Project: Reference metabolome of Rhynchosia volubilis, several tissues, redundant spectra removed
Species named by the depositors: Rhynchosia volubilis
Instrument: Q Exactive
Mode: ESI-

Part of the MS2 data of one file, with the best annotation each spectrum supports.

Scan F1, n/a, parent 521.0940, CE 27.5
major [over 33%]: 133.030 [C8H5O2-] / 339.051 [C18H11O7- (loss of C5H10O7)] / 383.041 [C19H11O9- (loss of C4H10O5)] / 503.084 [C23H19O13- (loss of H2O)] / 521.094 [precursor] | moderate [8 to 33%]: 59.014 [C2H3O2-] / 71.014 [C3H3O2-] / 85.030 [C4H5O2-] / 109.030 [C6H5O2-] / 149.025 [C8H5O3-] / 163.040 [C9H7O3-] / 175.040 [C10H7O3-] / 177.019 [C9H5O4-] / 191.020 [C6H7O7-] / 203.035 [C11H7O4-] / 205.014 / 297.041 [C16H9O6-] / 311.056 [C17H11O6-] / 327.051 [C17H11O7- (loss of C6H10O7)] / 355.045 / 359.151 / 447.093 [C21H19O11- (loss of C2H2O3)] / 459.093 [C22H19O11- (loss of CH2O3)] | minor [up to 8%]: 57.035 [C3H5O-] / 119.051 [C8H7O-] / 129.020 [C5H5O4-] / 147.030 [C5H7O5-] / 161.025 [C9H5O3-] / 267.067 [C16H11O4-] / 283.060 / 299.055 / 329.139 / 340.055 / 344.126 / 357.059 / 401.051 [C19H13O10- (loss of C4H8O4)]
-> Likely formula C23H22O14 ([M-H]-, ion C23H21O14-).

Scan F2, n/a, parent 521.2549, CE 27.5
major [over 33%]: 109.066 [C7H9O-] / 187.113 [C13H15O-] / 231.103 [C14H15O3-] / 279.175 [C20H23O-] / 289.145 [C17H21O4-] / 521.255 [precursor] | moderate [8 to 33%]: 132.058 [C9H8O-•] / 133.066 [C9H9O-] / 137.061 [C8H9O2-] / 164.048 [C9H8O3-•] / 197.082 [C10H13O4-] / 213.092 [C14H13O2-] / 247.134 [C15H19O3-] / 257.119 [C16H17O3-] / 281.119 [C18H17O3-] / 339.123 / 349.180 / 408.195 [C25H28O5-•] / 445.239 [C29H33O4- (loss of C2H4O3)] / 461.232 / 477.267 / 489.229 [C30H33O6- (loss of CH4O)] | minor [up to 8%]: 65.003 [C4HO-] / 94.042 / 121.066 [C8H9O-] / 123.081 [C8H11O-] / 131.050 [C9H7O-] / 159.045 [C10H7O2-] / 161.097 [C11H13O-] / 211.113 [C15H15O-] / 249.040 [C12H9O6-] / 307.099 [C19H15O4-] / 307.169 / 335.165 / 367.192 [C23H27O4- (loss of C8H10O3)] / 376.168
-> The ion is C31H37O7-.

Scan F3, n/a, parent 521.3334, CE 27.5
major [over 33%]: 521.334 [precursor] | moderate [8 to 33%]: 59.014 [C2H3O2-] / 71.014 [C3H3O2-] / 73.030 [C3H5O2-] / 85.030 [C4H5O2-] / 101.025 [C4H5O3-] / 359.281 [C20H39O5- (loss of C6H10O5)] | minor [up to 8%]: 55.019 [C3H3O-] / 57.035 [C3H5O-] / 58.006 / 72.993 [C2HO3-] / 75.009 [C2H3O3-] / 83.014 [C4H3O2-] / 87.009 [C3H3O3-] / 89.025 [C3H5O3-] / 95.014 [C5H3O2-] / 99.009 [C4H3O3-] / 109.030 [C6H5O2-] / 111.009 [C5H3O3-] / 113.025 [C5H5O3-] / 119.035 [C4H7O4-] / 121.103 [C9H13-] / 127.113 [C8H15O-] / 129.020 [C5H5O4-] / 153.020 [C7H5O4-] / 155.108 [C9H15O2-] / 159.030 [C6H7O5-] / 161.046 [C6H9O5-] / 171.140 [C10H19O2-] / 183.139 [C11H19O2-] / 191.020 [C6H7O7-] / 201.150 [C11H21O3-] / 230.153 / 315.074 / 360.285 / 503.324 [C26H47O9- (loss of H2O)]
-> Likely formula C26H50O10 ([M-H]-, ion C26H49O10-).

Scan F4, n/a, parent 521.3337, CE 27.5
major [over 33%]: 59.014 [C2H3O2-] / 71.014 [C3H3O2-] / 89.025 [C3H5O3-] / 96.960 / 101.025 [C4H5O3-] / 461.240 / 521.333 [precursor] | moderate [8 to 33%]: 73.030 [C3H5O2-] / 83.014 [C4H3O2-] / 85.030 [C4H5O2-] / 113.025 [C5H5O3-] / 119.035 [C4H7O4-] / 152.012 / 161.046 [C6H9O5-] / 179.056 [C6H11O6-] / 315.181 [C16H27O6-] / 359.281 [C20H39O5- (loss of C6H10O5)] | minor [up to 8%]: 55.019 [C3H3O-] / 57.035 [C3H5O-] / 58.006 / 61.988 / 72.993 [C2HO3-] / 78.959 / 87.009 [C3H3O3-] / 95.014 [C5H3O2-] / 96.969 / 99.009 [C4H3O3-] / 108.022 / 121.029 [C7H5O2-] / 125.025 [C6H5O3-] / 143.035 [C6H7O4-] / 159.030 / 201.150 / 461.310 / 462.244 / 477.176
-> The ion is C26H49O10-.

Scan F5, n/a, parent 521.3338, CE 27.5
major [over 33%]: 521.334 [precursor] | moderate [8 to 33%]: 59.014 [C2H3O2-] / 71.014 [C3H3O2-] / 73.030 [C3H5O2-] / 85.030 [C4H5O2-] / 101.025 [C4H5O3-] / 113.025 [C5H5O3-] / 229.181 [C13H25O3-] / 359.280 [C20H39O5- (loss of C6H10O5)] / 391.234 [C19H35O8- (loss of C7H14O2)] | minor [up to 8%]: 55.019 [C3H3O-] / 57.035 [C3H5O-] / 61.988 / 69.034 / 72.993 [C2HO3-] / 75.009 [C2H3O3-] / 83.014 [C4H3O2-] / 87.009 [C3H3O3-] / 89.025 [C3H5O3-] / 93.071 [C7H9-] / 95.014 [C5H3O2-] / 99.009 [C4H3O3-] / 111.009 [C5H3O3-] / 119.035 [C4H7O4-] / 129.019 [C5H5O4-] / 143.035 [C6H7O4-] / 147.118 [C11H15-] / 157.123 [C9H17O2-] / 159.030 [C6H7O5-] / 161.046 [C6H9O5-] / 191.020 [C6H7O7-] / 389.255 [C20H37O7- (loss of C6H12O3)] / 392.239 / 461.240 / 491.326 / 503.326
-> The ion is C26H49O10-.

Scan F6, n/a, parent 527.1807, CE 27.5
major [over 33%]: 80.965 [HO3S-] / 527.180 [precursor] | moderate [8 to 33%]: 61.988 / 79.957 / 94.981 [CH3O3S-] / 164.986 [C4H5O5S-] / 225.008 [C6H9O7S-] | minor [up to 8%]: 59.014 [C2H3O2-] / 71.014 [C3H3O2-] / 78.986 [CH3O2S-] / 85.030 [C4H5O2-] / 87.009 / 96.960 [HO4S-] / 101.024 [C4H5O3-] / 106.981 [C2H3O3S-] / 122.976 [C2H3O4S-] / 125.025 [C6H5O3-] / 134.976 [C3H3O4S-] / 148.992 [C4H5O4S-] / 152.986 [C3H5O5S-] / 183.139 [C11H19O2-] / 206.997 [C6H7O6S-] / 299.044
-> The ion is C21H35O13S-.

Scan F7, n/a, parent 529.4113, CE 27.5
major [over 33%]: 59.014 [C2H3O2-] / 529.411 [precursor] | moderate [8 to 33%]: 241.181 [C14H25O3-] / 259.192 [C14H27O4-] / 269.212 [C16H29O3-] / 287.223 [C16H31O4-] / 301.202 [C16H29O5-] / 511.400 [C30H55O6- (loss of H2O)] | minor [up to 8%]: 141.129 / 169.160 [C11H21O-] / 199.171 [C12H23O2-] / 227.202 [C14H27O2-] / 329.233 [C18H33O5-]
-> Likely formula C30H58O7 ([M-H]-, ion C30H57O7-).

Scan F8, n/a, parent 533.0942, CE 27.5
major [over 33%]: 85.030 [C4H5O2-] / 191.020 [C6H7O7-] | moderate [8 to 33%]: 57.035 [C3H5O-] / 59.014 [C2H3O2-] / 109.030 [C6H5O2-] / 129.020 [C5H5O4-] / 147.030 [C5H7O5-] / 209.030 [C6H9O8-] / 341.067 [C18H13O7- (loss of C6H8O7)] | minor [up to 8%]: 71.014 [C3H3O2-] / 135.045 / 145.030 [C9H5O2-] / 161.061 / 281.046 [C16H9O5-] / 515.083 [C24H19O13- (loss of H2O)] / 533.096 [precursor]
-> Likely formula C24H22O14 ([M-H]-, ion C24H21O14-).
